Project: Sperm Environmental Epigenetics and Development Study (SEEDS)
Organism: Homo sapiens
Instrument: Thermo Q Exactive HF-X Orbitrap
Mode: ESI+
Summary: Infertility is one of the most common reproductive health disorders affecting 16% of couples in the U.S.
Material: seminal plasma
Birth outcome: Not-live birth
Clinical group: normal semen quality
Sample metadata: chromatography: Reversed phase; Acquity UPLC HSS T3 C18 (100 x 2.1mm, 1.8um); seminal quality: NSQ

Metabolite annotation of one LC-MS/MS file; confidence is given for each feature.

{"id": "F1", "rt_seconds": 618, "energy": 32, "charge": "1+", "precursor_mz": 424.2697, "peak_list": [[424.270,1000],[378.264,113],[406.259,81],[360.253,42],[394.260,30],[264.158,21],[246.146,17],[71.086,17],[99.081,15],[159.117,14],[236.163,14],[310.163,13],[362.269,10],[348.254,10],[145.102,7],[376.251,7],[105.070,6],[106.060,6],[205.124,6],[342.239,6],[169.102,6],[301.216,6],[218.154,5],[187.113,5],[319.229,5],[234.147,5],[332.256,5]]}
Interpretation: The ion is C23H38NO6+. Estimated probability 0.99.
Assigned peaks: 424.270: precursor | 406.259: C23H36NO5+ | 394.260: C22H36NO5+ | 378.264: C22H36NO4+ | 362.269: C22H36NO3+ | 360.253: C22H34NO3+ | 348.254: C21H34NO3+ | 301.216: C20H29O2+ | 218.154: C14H20NO+ | 169.102: C13H13+ | 159.117: C12H15+ | 145.102: C11H13+ | 105.070: C8H9+ | 99.081: C6H11O+ | 71.086: C5H11+

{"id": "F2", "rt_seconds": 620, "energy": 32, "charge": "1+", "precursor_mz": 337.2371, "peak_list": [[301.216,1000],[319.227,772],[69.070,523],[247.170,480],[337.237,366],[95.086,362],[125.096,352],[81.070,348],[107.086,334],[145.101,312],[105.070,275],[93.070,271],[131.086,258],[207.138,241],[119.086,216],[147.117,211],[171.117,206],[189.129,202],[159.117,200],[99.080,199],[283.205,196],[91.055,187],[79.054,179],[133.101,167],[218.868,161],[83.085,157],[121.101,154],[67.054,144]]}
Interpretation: The ion is C20H33O4+. Estimated probability 1.00.
Assigned peaks: 337.237: precursor | 319.227: C20H31O3+ | 301.216: C20H29O2+ | 283.205: C20H27O+ | 247.170: C16H23O2+ | 207.138: C13H19O2+ | 171.117: C13H15+ | 159.117: C12H15+ | 147.117: C11H15+ | 145.101: C11H13+ | 133.101: C10H13+ | 131.086: C10H11+ | 125.096: C8H13O+ | 121.101: C9H13+ | 119.086: C9H11+ | 107.086: C8H11+ | 105.070: C8H9+ | 99.080: C6H11O+ | 95.086: C7H11+ | 93.070: C7H9+ | 91.055: C7H7+ | 83.085: C6H11+ | 81.070: C6H9+ | 79.054: C6H7+ | 69.070: C5H9+ | 67.054: C5H7+

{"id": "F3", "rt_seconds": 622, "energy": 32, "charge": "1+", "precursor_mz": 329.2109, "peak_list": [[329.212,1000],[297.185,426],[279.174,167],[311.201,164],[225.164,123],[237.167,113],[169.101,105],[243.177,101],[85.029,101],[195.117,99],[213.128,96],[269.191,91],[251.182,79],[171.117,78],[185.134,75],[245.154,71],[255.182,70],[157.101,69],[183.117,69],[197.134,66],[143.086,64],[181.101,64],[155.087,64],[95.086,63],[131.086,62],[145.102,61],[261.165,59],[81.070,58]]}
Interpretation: The ion is C21H29O3+. Estimated probability 1.00.
Candidates for C21H32O5 [M+H-2H2O]+, with the chance of each: CCC=CCC(O)C=CC1C(O)CC(=O)C1CC=CCCCC(=O)OC 0.14 | CCC=CC(O)CC=CC1C(O)CC(=O)C1CC=CCCCC(=O)OC 0.07 | something else 0.79
Assigned peaks: 329.212: precursor | 311.201: C21H27O2+ | 297.185: C20H25O2+ | 279.174: C20H23O+ | 245.154: C16H21O2+ | 225.164: C17H21+ | 213.128: C15H17O+ | 195.117: C15H15+ | 183.117: C14H15+ | 181.101: C14H13+ | 171.117: C13H15+ | 169.101: C13H13+ | 157.101: C12H13+ | 145.102: C11H13+ | 143.086: C11H11+ | 131.086: C10H11+ | 95.086: C7H11+ | 85.029: C4H5O2+ | 81.070: C6H9+

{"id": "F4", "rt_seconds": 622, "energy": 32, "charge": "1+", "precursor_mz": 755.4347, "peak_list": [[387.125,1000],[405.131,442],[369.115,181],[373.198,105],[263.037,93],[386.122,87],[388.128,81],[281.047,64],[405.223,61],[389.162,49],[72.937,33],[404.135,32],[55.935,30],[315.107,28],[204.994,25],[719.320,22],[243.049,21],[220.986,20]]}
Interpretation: No confident match or formula.

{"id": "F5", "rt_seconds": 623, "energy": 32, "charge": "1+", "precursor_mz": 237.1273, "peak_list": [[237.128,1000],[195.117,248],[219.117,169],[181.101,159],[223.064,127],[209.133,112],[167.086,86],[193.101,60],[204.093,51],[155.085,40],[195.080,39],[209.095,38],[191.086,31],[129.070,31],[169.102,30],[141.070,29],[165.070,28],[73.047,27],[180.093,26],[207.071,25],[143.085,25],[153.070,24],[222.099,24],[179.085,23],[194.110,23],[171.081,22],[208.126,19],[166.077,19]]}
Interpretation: The ion is C17H17O+. Estimated probability 0.93.
Assigned peaks: 237.128: precursor | 219.117: C17H15+ | 209.133: C16H17+ | 204.093: C16H12+• | 195.117: C15H15+ | 195.080: C14H11O+ | 193.101: C15H13+ | 191.086: C15H11+ | 181.101: C14H13+ | 180.093: C14H12+• | 179.085: C14H11+ | 171.081: C12H11O+ | 169.102: C13H13+ | 167.086: C13H11+ | 165.070: C13H9+ | 155.085: C12H11+ | 153.070: C12H9+ | 143.085: C11H11+ | 141.070: C11H9+ | 129.070: C10H9+

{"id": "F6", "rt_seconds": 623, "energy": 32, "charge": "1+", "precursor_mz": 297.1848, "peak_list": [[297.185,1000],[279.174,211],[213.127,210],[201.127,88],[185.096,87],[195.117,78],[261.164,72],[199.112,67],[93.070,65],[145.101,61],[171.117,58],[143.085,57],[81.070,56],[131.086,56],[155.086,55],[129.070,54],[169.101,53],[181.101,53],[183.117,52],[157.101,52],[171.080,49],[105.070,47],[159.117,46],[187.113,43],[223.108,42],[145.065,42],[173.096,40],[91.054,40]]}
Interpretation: The ion is C20H25O2+. Estimated probability 1.00.
Assigned peaks: 297.185: precursor | 279.174: C20H23O+ | 261.164: C20H21+ | 213.127: C15H17O+ | 201.127: C14H17O+ | 199.112: C14H15O+ | 195.117: C15H15+ | 187.113: C13H15O+ | 185.096: C13H13O+ | 183.117: C14H15+ | 181.101: C14H13+ | 173.096: C12H13O+ | 171.117: C13H15+ | 171.080: C12H11O+ | 169.101: C13H13+ | 159.117: C12H15+ | 157.101: C12H13+ | 155.086: C12H11+ | 145.101: C11H13+ | 145.065: C10H9O+ | 143.085: C11H11+ | 131.086: C10H11+ | 129.070: C10H9+ | 105.070: C8H9+ | 93.070: C7H9+ | 91.054: C7H7+ | 81.070: C6H9+

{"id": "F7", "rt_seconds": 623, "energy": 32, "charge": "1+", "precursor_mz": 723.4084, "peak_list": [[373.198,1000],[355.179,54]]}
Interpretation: The ion is C40H60NaO10+. Estimated probability 0.94.
Assigned peaks: 373.198: C20H30NaO5+

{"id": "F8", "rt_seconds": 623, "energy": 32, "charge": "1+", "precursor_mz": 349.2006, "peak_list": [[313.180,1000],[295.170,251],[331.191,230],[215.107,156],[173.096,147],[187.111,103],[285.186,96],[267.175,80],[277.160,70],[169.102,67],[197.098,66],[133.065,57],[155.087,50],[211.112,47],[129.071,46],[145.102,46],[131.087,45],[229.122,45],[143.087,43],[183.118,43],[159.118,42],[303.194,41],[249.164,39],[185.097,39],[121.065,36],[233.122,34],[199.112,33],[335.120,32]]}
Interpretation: C20H29O5+; most likely C20H28O5 as [M+H]+. No structure assigned. Estimated probability 0.77.
Assigned peaks: 331.191: C20H27O4+ | 313.180: C20H25O3+ | 295.170: C20H23O2+ | 285.186: C19H25O2+ | 267.175: C19H23O+ | 229.122: C15H17O2+ | 215.107: C14H15O2+ | 187.111: C13H15O+ | 183.118: C14H15+ | 173.096: C12H13O+ | 169.102: C13H13+ | 159.118: C12H15+ | 155.087: C12H11+ | 145.102: C11H13+ | 143.087: C11H11+ | 133.065: C9H9O+ | 129.071: C10H9+
